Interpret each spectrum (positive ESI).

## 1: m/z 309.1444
202.0777 77, 217.0859 58 [C13H13O3+ (C2H8N2O2 lost)], 221.1284 84 [C12H17N2O2+ (C3H4O3 lost)], 246.1124 59 [C14H16NO3+ (CH5NO2 lost)], 249.1234 63 [C13H17N2O3+ (C2H4O2 lost)], 263.0912 68 [C14H15O5+ (CH6N2 lost)], 263.1389 71 [C14H19N2O3+ (CH2O2 lost)], 264.1230 110 [C14H18NO4+ (CH3NO lost)], 273.1232 55 [C15H17N2O3+ (2 H2O lost)], 291.0863 52, 291.0974 133, 291.1337 321 [C15H19N2O4+ (H2O lost)], 292.1180 120 [C15H18NO5+ (NH3 lost)], 309.1443 999 [C15H21N2O5+ (precursor)]
-> Ion formula C15H21N2O5+; adduct and structure open. tR 179 s.

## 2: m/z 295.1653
86.0964 49 [C5H12N+], 121.0647 37, 134.0964 40, 136.0757 999 [C8H10NO+ (C7H13NO3 lost)], 165.0910 35, 202.0777 51, 218.0811 35, 232.0969 34, 250.1437 442 [C14H20NO3+ (CH3NO lost)], 277.1182 83, 277.1545 83 [C15H21N2O3+ (H2O lost)], 278.1023 61, 278.1386 118 [C15H20NO4+ (NH3 lost)], 295.1649 445 [C15H23N2O4+ (precursor)]
-> C15H23N2O4+; most likely C15H22N2O4 as [M+H]+. No structure assigned. Likely class: Carboxylic acids and derivatives. tR 180 s.

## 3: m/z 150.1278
91.0542 999 [C7H7+ (C3H9N lost)], 119.0854 637 [C9H11+ (CH5N lost)], 150.1277 432 [C10H16N+ (precursor)]
-> Ion formula C10H16N+; adduct and structure open. Likely class: Benzene and substituted derivatives. tR 181 s.

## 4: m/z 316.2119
62.0601 60 [C2H8NO+], 81.0699 49 [C6H9+], 102.0913 999 [C5H12NO+], 115.0389 42 [C5H7O3+], 123.1168 233 [C9H15+ (C7H15NO5 lost)], 128.1070 42 [C7H14NO+ (C9H16O4 lost)], 184.1696 21, 202.0777 45, 316.2119 479 [C16H30NO5+ (precursor)]
-> C16H30NO5+; most likely C16H29NO5 as [M+H]+. No structure assigned. Likely class: Fatty Acyls. tR 182 s.
Structure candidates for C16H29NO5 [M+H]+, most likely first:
  COC(=O)CCC(=O)OCCN1C(C)(C)CC(O)CC1(C)C 11%
  CC1(C)CC(OC(=O)CCCC(=O)O)CC(C)(C)N1CCO (in silico) 3%
  COC(=O)CCC(=O)OC1CC(C)(C)N(CCO)C(C)(C)C1 (in silico) 3%
  none of these 83%

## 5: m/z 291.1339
124.0756 53 [C7H10NO+ (C8H9NO3 lost)], 150.0550 46 [C8H8NO2+ (C7H11NO2 lost)], 202.0777 94, 228.1018 36 [C14H14NO2+ (CH5NO2 lost)], 245.1171 42, 245.1283 77 [C14H17N2O2+ (CH2O2 lost)], 246.1125 101 [C14H16NO3+ (CH3NO lost)], 247.0898 50, 259.1077 36 [C14H15N2O3+ (CH4O lost)], 273.0869 65, 273.1123 41, 273.1232 150 [C15H17N2O3+ (H2O lost)], 274.1074 127 [C15H16NO4+ (NH3 lost)], 291.1338 999 [C15H19N2O4+ (precursor)]
-> Ion formula C15H19N2O4+; adduct and structure open. tR 183 s.

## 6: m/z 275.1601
72.0808 56, 84.0444 470 [C4H6NO+ (C8H17NO4 lost)], 86.0964 999 [C5H12N+ (C7H11NO5 lost)], 116.0705 61 [C5H10NO2+ (C7H13NO3 lost)], 132.1019 808 [C6H14NO2+ (C6H9NO3 lost)], 144.0655 342 [C6H10NO3+ (C6H13NO2 lost)], 198.1125 104 [C10H16NO3+ (C2H7NO2 lost)], 202.0777 69, 212.1281 70 [C11H18NO3+ (CH5NO2 lost)], 257.1496 25 [C12H21N2O4+ (H2O lost)], 258.1336 166 [C12H20NO5+ (NH3 lost)], 275.1601 198 [C12H23N2O5+ (precursor)]
-> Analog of gamma-Glutamylleucine (CC(C)CC(NC(=O)CCC(N)C(=O)O)C(=O)O); mass difference +14.0157, +CH2. (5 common, 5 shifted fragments) Ion C12H23N2O5+, neutral C12H22N2O5. Likely change: one more CH2 (methylated form or homolog). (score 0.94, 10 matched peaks). tR 184 s.

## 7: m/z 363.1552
202.0777 174, 271.0959 85 [C16H15O4+ (C2H8N2O2 lost)], 299.0908 77 [C17H15O5+ (CH8N2O lost)], 299.1271 81, 303.1337 215 [C16H19N2O4+ (C2H4O2 lost)], 317.1012 92 [C17H17O6+ (CH6N2 lost)], 317.1377 71, 317.1491 83 [C17H21N2O4+ (CH2O2 lost)], 331.1289 780 [C17H19N2O5+ (CH4O lost)], 345.0959 89, 345.1076 120, 345.1323 93, 345.1439 250 [C18H21N2O5+ (H2O lost)], 363.1545 999 [C18H23N2O6+ (precursor)]
-> C18H23N2O6+; most likely C18H22N2O6 as [M+H]+. No structure assigned. tR 186 s.

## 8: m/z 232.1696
134.0964 39 [C9H12N+ (C6H10O lost)], 135.1042 8, 158.0964 45 [C11H12N+ (C4H10O lost)], 169.0860 7, 172.1121 104 [C12H14N+ (C3H8O lost)], 176.1071 7, 186.1277 129 [C13H16N+ (C2H6O lost)], 199.1357 7, 202.0777 45, 214.1590 248 [C15H20N+ (H2O lost)], 232.1696 999 [C15H22NO+ (precursor)]
-> C15H22NO+; most likely C15H21NO as [M+H]+. No structure assigned. tR 186 s.

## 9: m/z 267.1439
59.0492 248 [C3H7O+], 87.0441 30, 89.0597 246 [C4H9O2+ (C7H14O5 lost)], 117.0546 999 [C5H9O3+ (C6H14O4 lost)], 133.0859 130 [C6H13O3+ (C5H10O4 lost)], 150.0913 30, 161.0808 24, 202.0777 85, 221.0809 26, 222.1124 30, 249.1234 43, 249.1597 27, 250.1074 37, 267.1426 43 [C11H23O7+ (precursor)]
-> C11H23O7+; most likely C11H22O7 as [M+H]+. No structure assigned. Likely class: Carboxylic acids and derivatives. tR 186 s.
Structure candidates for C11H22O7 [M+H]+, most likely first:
  COC(=O)COCCOCCOCCOCCO 22%
  none of these 78%

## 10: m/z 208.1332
60.0556 16, 98.0964 13 [C6H12N+ (C6H6O2 lost)], 134.0731 17, 136.1121 18 [C9H14N+ (C3H4O2 lost)], 148.1120 18 [C10H14N+ (C2H4O2 lost)], 162.0550 13, 162.0914 24 [C10H12NO+ (C2H6O lost)], 162.1277 24 [C11H16N+ (CH2O2 lost)], 176.1070 73 [C11H14NO+ (CH4O lost)], 180.1019 33 [C10H14NO2+ (C2H4 lost)], 190.0863 36, 190.1226 263 [C12H16NO+ (H2O lost)], 202.0777 28, 208.1331 999 [C12H18NO2+ (precursor)]
-> Ion formula C12H18NO2+; adduct and structure open. tR 186 s.

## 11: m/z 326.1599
74.0237 77 [C2H4NO2+], 87.0440 109 [C4H7O2+], 88.0393 142 [C3H6NO2+], 95.0855 95 [C7H11+], 140.0706 83 [C7H10NO2+ (C9H14O4 lost)], 175.1117 179 [C12H15O+ (C4H9NO5 lost)], 182.1539 79 [C11H20NO+ (C5H4O5 lost)], 202.0777 111, 203.1066 217 [C13H15O2+ (C3H9NO4 lost)], 280.1180 70 [C14H18NO5+ (C2H6O lost)], 280.1543 597 [C15H22NO4+ (CH2O2 lost)], 308.1128 152, 308.1493 125 [C16H22NO5+ (H2O lost)], 326.1600 999 [C16H24NO6+ (precursor)]
-> C16H24NO6+; most likely C16H23NO6 as [M+H]+. No structure assigned. Likely class: Carboxylic acids and derivatives. tR 188 s.

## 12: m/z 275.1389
86.0964 80 [C5H12N+ (C10H7NO3 lost)], 111.0440 46 [C6H7O2+ (C9H12N2O lost)], 113.0596 51 [C6H9O2+ (C9H10N2O lost)], 201.0909 53 [C13H13O2+ (C2H6N2O lost)], 202.0777 73, 213.1021 84 [C13H13N2O+ (C2H6O2 lost)], 215.1178 168 [C13H15N2O+ (C2H4O2 lost)], 229.0858 62 [C14H13O3+ (CH6N2 lost)], 229.1223 50, 229.1334 85 [C14H17N2O+ (CH2O2 lost)], 243.1127 999 [C14H15N2O2+ (CH4O lost)], 257.0921 192, 257.1284 247 [C15H17N2O2+ (H2O lost)], 275.1389 976 [C15H19N2O3+ (precursor)]
-> Ion formula C15H19N2O3+; adduct and structure open. tR 188 s.

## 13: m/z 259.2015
84.0808 255 [C5H10N+ (C8H17NO3 lost)], 86.0600 189 [C4H8NO+ (C9H19NO2 lost)], 86.0964 437 [C5H12N+ (C8H15NO3 lost)], 87.0440 218 [C4H7O2+ (C9H20N2O lost)], 100.0756 186 [C5H10NO+ (C8H17NO2 lost)], 114.0913 590 [C6H12NO+ (C7H15NO2 lost)], 129.1022 195 [C6H13N2O+ (C7H14O2 lost)], 146.1175 370 [C7H16NO2+ (C6H11NO lost)], 156.1382 841 [C9H18NO+ (C4H9NO2 lost)], 202.0777 487, 213.0910 266, 231.1016 223, 242.1750 634 [C13H24NO3+ (NH3 lost)], 259.2014 999 [C13H27N2O3+ (precursor)]
-> C13H27N2O3+; most likely C13H26N2O3 as [M+H]+. No structure assigned. tR 189 s.

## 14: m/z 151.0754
43.0178 134 [C2H3O+ (C7H8O lost)], 45.0335 137 [C2H5O+ (C7H6O lost)], 79.0542 91 [C6H7+ (C3H4O2 lost)], 81.0335 255 [C5H5O+ (C4H6O lost)], 81.0699 111 [C6H9+ (C3H2O2 lost)], 89.0597 145, 95.0855 260 [C7H11+ (C2O2 lost)], 105.0698 250 [C8H9+ (CH2O2 lost)], 107.0855 82 [C8H11+ (CO2 lost)], 109.0647 204 [C7H9O+ (C2H2O lost)], 109.1011 89, 123.0804 583, 133.0647 142 [C9H9O+ (H2O lost)], 151.0754 999 [C9H11O2+ (precursor)]
-> Ion formula C9H11O2+; adduct and structure open. tR 189 s.

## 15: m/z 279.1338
149.0233 95 [C8H5O3+ (C6H14N2O lost)], 154.1590 77, 163.0865 252 [C9H11N2O+ (C5H8O3 lost)], 202.0777 111, 230.0811 269 [C13H12NO3+ (CH7NO lost)], 233.0807 68 [C13H13O4+ (CH6N2 lost)], 233.1172 74, 233.1282 68 [C13H17N2O2+ (CH2O2 lost)], 234.1124 78 [C13H16NO3+ (CH3NO lost)], 247.1440 162, 248.0916 189 [C13H14NO4+ (CH5N lost)], 261.1232 209 [C14H17N2O3+ (H2O lost)], 262.1073 141 [C14H16NO4+ (NH3 lost)], 279.1337 999 [C14H19N2O4+ (precursor)]
-> Tentative composition C14H19N2O4+. tR 191 s.

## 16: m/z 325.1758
142.0975 6, 171.0890 14, 202.0777 37, 210.1601 12, 251.1390 175 [C13H19N2O3+ (C3H6O2 lost)], 266.1625 168 [C14H22N2O3+•], 279.1338 9 [C14H19N2O4+ (C2H6O lost)], 295.1289 14 [C14H19N2O5+ (C2H6 lost)], 307.1179 9, 307.1290 18, 307.1755 7, 308.1132 7, 310.1524 171 [C15H22N2O5+•], 325.1758 999 [C16H25N2O5+ (precursor)]
-> C16H25N2O5+; most likely C16H24N2O5 as [M+H]+. No structure assigned. tR 193 s.
Structure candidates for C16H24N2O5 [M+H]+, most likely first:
  COC1=C(NC2=CCCCC2)CC(O)(CO)CC1=NCC(=O)O (in silico) 15%
  none of these 85%

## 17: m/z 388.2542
87.0440 32, 89.0597 999 [C4H9O2+ from *CCOCCO], 133.0859 604 [C6H13O3+ from *CCOCCOCCO], 177.1121 185 [C8H17O4+ from *CCOCCOCCOCCO], 202.0777 86, 221.1383 31, 283.1753 21, 327.2014 31, 371.2276 245 [C16H35O9+ (NH3 lost)]
-> [M+NH4]+ of C16H34O9: Octaethylene glycol, OCCOCCOCCOCCOCCOCCOCCOCCO. Likely class: Organooxygen compounds. tR 193 s.
Structure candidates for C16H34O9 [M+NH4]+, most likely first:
  Octaethylene glycol, OCCOCCOCCOCCOCCOCCOCCOCCO 91%
  none of these 9%

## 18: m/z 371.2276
59.0492 37, 87.0440 45 [C4H7O2+], 89.0597 999 [C4H9O2+ from *CCOCCO], 133.0859 469 [C6H13O3+ from *CCOCCOCCO], 177.1122 84 [C8H17O4+ from *CCOCCOCCOCCO], 202.0777 123, 371.2279 33 [C16H35O9+ (precursor)]
-> [M+H]+ of C16H34O9: Octaethylene glycol, OCCOCCOCCOCCOCCOCCOCCOCCO. Likely class: Organooxygen compounds. tR 194 s.
Structure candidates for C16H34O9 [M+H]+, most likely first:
  Octaethylene glycol, OCCOCCOCCOCCOCCOCCOCCOCCO 91%
  none of these 9%

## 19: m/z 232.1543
59.0492 113 [C3H7O+ (C8H15NO3 lost)], 79.0543 70 [C6H7+ (C5H15NO4 lost)], 96.0808 64 [C6H10N+ (C5H12O4 lost)], 97.0648 24, 99.0440 49 [C5H7O2+ (C6H15NO2 lost)], 101.0597 942 [C5H9O2+ (C6H13NO2 lost)], 114.0913 999 [C6H12NO+ (C5H10O3 lost)], 168.1382 23, 186.1488 21, 202.0777 84, 232.1543 371 [C11H22NO4+ (precursor)]
-> Ion formula C11H22NO4+; adduct and structure open. tR 195 s.

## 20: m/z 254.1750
72.0808 38 [C4H10N+ (C10H14O3 lost)], 95.0855 13 [C7H11+ (C7H13NO3 lost)], 114.0913 24 [C6H12NO+ (C8H12O2 lost)], 124.0757 13 [C7H10NO+ (C7H14O2 lost)], 152.1069 13 [C9H14NO+ (C5H10O2 lost)], 190.0863 15, 194.0811 17, 202.0777 29, 208.0968 33, 218.1539 119 [C14H20NO+ (2 H2O lost)], 236.0917 41, 236.1282 32, 236.1645 154 [C14H22NO2+ (H2O lost)], 254.1750 999 [C14H24NO3+ (precursor)]
-> Ion formula C14H24NO3+; adduct and structure open. tR 196 s.

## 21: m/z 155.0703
43.0178 26 [C2H3O+ (C6H8O2 lost)], 67.0542 36 [C5H7+ (C3H4O3 lost)], 81.0699 203 [C6H9+ (C2H2O3 lost)], 85.0648 133 [C5H9O+ (C3H2O2 lost)], 91.0542 130 [C7H7+ (CH2O2 + H2O lost)], 95.0491 155 [C6H7O+ (C2H4O2 lost)], 95.0855 31, 109.0647 421 [C7H9O+ (CH2O2 lost)], 113.0597 248 [C6H9O2+ (C2H2O lost)], 113.9636 69, 127.0753 85 [C7H11O2+ (CO lost)], 137.0597 290 [C8H9O2+ (H2O lost)], 141.0546 31 [C7H9O3+ (CH2 lost)], 155.0703 999 [C8H11O3+ (precursor)]
-> Ion formula C8H11O3+; adduct and structure open. tR 196 s.

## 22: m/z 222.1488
68.0495 39 [C4H6N+ (C9H14O2 lost)], 99.0440 29 [C5H7O2+ (C8H13N lost)], 106.0650 29 [C7H8N+ (C6H12O2 lost)], 108.0807 76 [C7H10N+ (C6H10O2 lost)], 122.0964 43 [C8H12N+ (C5H8O2 lost)], 150.0913 164 [C9H12NO+ (C4H8O lost)], 176.1070 42 [C11H14NO+ (C2H6O lost)], 176.1434 22 [C12H18N+ (CH2O2 lost)], 179.1066 32 [C11H15O2+ (C2H5N lost)], 194.1539 32 [C12H20NO+ (CO lost)], 202.0777 38, 204.1019 30, 204.1382 95 [C13H18NO+ (H2O lost)], 222.1487 999 [C13H20NO2+ (precursor)]
-> Ion formula C13H20NO2+; adduct and structure open. tR 197 s.

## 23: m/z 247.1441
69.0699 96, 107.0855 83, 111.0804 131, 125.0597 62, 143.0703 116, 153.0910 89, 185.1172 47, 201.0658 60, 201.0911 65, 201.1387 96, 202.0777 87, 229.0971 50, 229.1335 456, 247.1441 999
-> Unknown. tR 197 s.

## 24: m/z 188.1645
84.0444 116 [C4H6NO+ (C6H16O lost)], 86.0965 97 [C5H12N+ (C5H10O2 lost)], 100.1120 66 [C6H14N+ (C4H8O2 lost)], 101.0597 71 [C5H9O2+ (C5H13N lost)], 111.0441 52, 128.0706 109, 128.1434 339 [C8H18N+ (C2H4O2 lost)], 132.1019 72 [C6H14NO2+ (C4H8 lost)], 142.1590 146 [C9H20N+ (CH2O2 lost)], 145.0886 49, 146.0601 73, 160.0757 109, 160.1121 62, 188.1645 999 [C10H22NO2+ (precursor)]
-> C10H22NO2+; most likely C10H21NO2 as [M+H]+. No structure assigned. Likely class: Carboxylic acids and derivatives. tR 198 s.

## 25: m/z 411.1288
202.0777 999, 259.0967 312 [C15H15O4+ (C4H8O6 lost)], 287.0917 308 [C16H15O5+ (C3H8O5 lost)], 301.1072 405 [C17H17O5+ (C2H6O5 lost)], 319.1180 324 [C17H19O6+ (C2H4O4 lost)], 329.1021 425 [C18H17O6+ (CH6O4 lost)], 347.1127 592 [C18H19O7+ (CH2O2 + H2O lost)], 365.1227 477 [C18H21O8+ (CH2O2 lost)], 375.1072 537 [C19H19O8+ (2 H2O lost)], 375.1426 337, 393.1176 510 [C19H21O9+ (H2O lost)], 393.1305 289, 393.1670 331, 411.1265 849 [C19H23O10+ (precursor)]
-> C19H23O10+; most likely C19H22O10 as [M+H]+. No structure assigned. tR 199 s.

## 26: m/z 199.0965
79.0543 58 [C6H7+ (C4H8O4 lost)], 85.0284 58 [C4H5O2+ (C6H10O2 lost)], 91.0542 164 [C7H7+ (C3H8O4 lost)], 93.0699 590 [C7H9+ (C3H6O4 lost)], 107.0491 92 [C7H7O+ (C3H8O3 lost)], 107.0855 104 [C8H11+ (C2H4O4 lost)], 117.0699 204 [C9H9+ (CH6O4 lost)], 121.0648 104 [C8H9O+ (C2H6O3 lost)], 135.0804 999 [C9H11O+ (CH2O2 + H2O lost)], 145.0648 76 [C10H9O+ (3 H2O lost)], 153.0910 369 [C9H13O2+ (CH2O2 lost)], 163.0754 746 [C10H11O2+ (2 H2O lost)], 181.0860 197 [C10H13O3+ (H2O lost)], 199.0965 729 [C10H15O4+ (precursor)]
-> Ion formula C10H15O4+; adduct and structure open. tR 202 s.

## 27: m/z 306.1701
96.0808 104 [C6H10N+], 137.0458 23, 205.0860 32 [C12H13O3+ (C5H11NO lost)], 214.0863 21, 228.1383 53 [C15H18NO+ (C2H6O3 lost)], 256.1333 95 [C16H18NO2+ (CH6O2 lost)], 260.1646 49 [C16H22NO2+ (CH2O2 lost)], 274.0348 24, 274.1075 25, 274.1439 175 [C16H20NO3+ (CH4O lost)], 275.1391 19, 288.1233 38, 288.1595 162 [C17H22NO3+ (H2O lost)], 306.1701 999 [C17H24NO4+ (precursor)]
-> C17H24NO4+; most likely C17H23NO4 as [M+H]+. No structure assigned. tR 203 s.

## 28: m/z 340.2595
69.0698 23, 96.0807 172 [C6H10N+], 113.1073 87 [C6H13N2+], 114.0913 226 [C6H12NO+], 202.0777 185, 203.0809 23, 209.1648 493 [C12H21N2O+ (C6H13NO2 lost)], 226.1913 71 [C12H24N3O+ (C6H10O2 lost)], 227.1754 242 [C12H23N2O2+ (C6H11NO lost)], 322.1292 25, 322.2489 951 [C18H32N3O2+ (H2O lost)], 340.2595 999 [C18H34N3O3+ (precursor)]
-> Ion formula C18H34N3O3+; adduct and structure open. Likely class: Lactams. tR 205 s.

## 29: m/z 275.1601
69.0699 28, 84.0444 221 [C4H6NO+ (C8H17NO4 lost)], 86.0964 999 [C5H12N+ (C7H11NO5 lost)], 130.0498 97 [C5H8NO3+ (C7H15NO2 lost)], 146.1175 692 [C7H16NO2+ (C5H7NO3 lost)], 184.1332 52 [C10H18NO2+ (C2H5NO3 lost)], 198.1124 53 [C10H16NO3+ (C2H7NO2 lost)], 202.0777 110, 212.1281 54 [C11H18NO3+ (CH5NO2 lost)], 257.1288 22, 258.1335 113 [C12H20NO5+ (NH3 lost)], 275.1597 123 [C12H23N2O5+ (precursor)]
-> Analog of gamma-Glutamylleucine (CC(C)CC(NC(=O)CCC(N)C(=O)O)C(=O)O); mass difference +14.0157, +CH2. (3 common, 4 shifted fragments) Likely C12H22N2O5, observed as [M+H]+. Reads as one more CH2 (methylated form or homolog). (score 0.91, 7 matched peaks). tR 205 s.

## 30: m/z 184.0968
70.0651 48 [C4H8N+ (C5H6O3 lost)], 81.0699 40 [C6H9+ (C3H5NO3 lost)], 110.0600 66 [C6H8NO+ (C3H6O2 lost)], 124.0756 671 [C7H10NO+ (C2H4O2 lost)], 138.0913 33, 142.0499 33, 152.0706 999 [C8H10NO2+ (CH4O lost)], 166.0862 36, 166.0942 27, 166.1226 62, 184.0968 468 [C9H14NO3+ (precursor)]
-> Ion formula C9H14NO3+; adduct and structure open. tR 206 s.

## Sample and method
Acquired on: Orbitrap Exploris 120
Preparation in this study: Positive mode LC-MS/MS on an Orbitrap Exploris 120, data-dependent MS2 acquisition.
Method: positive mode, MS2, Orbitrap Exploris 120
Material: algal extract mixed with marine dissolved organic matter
Data set: DOM Interlab LCMS Study - Lab 19
Tags: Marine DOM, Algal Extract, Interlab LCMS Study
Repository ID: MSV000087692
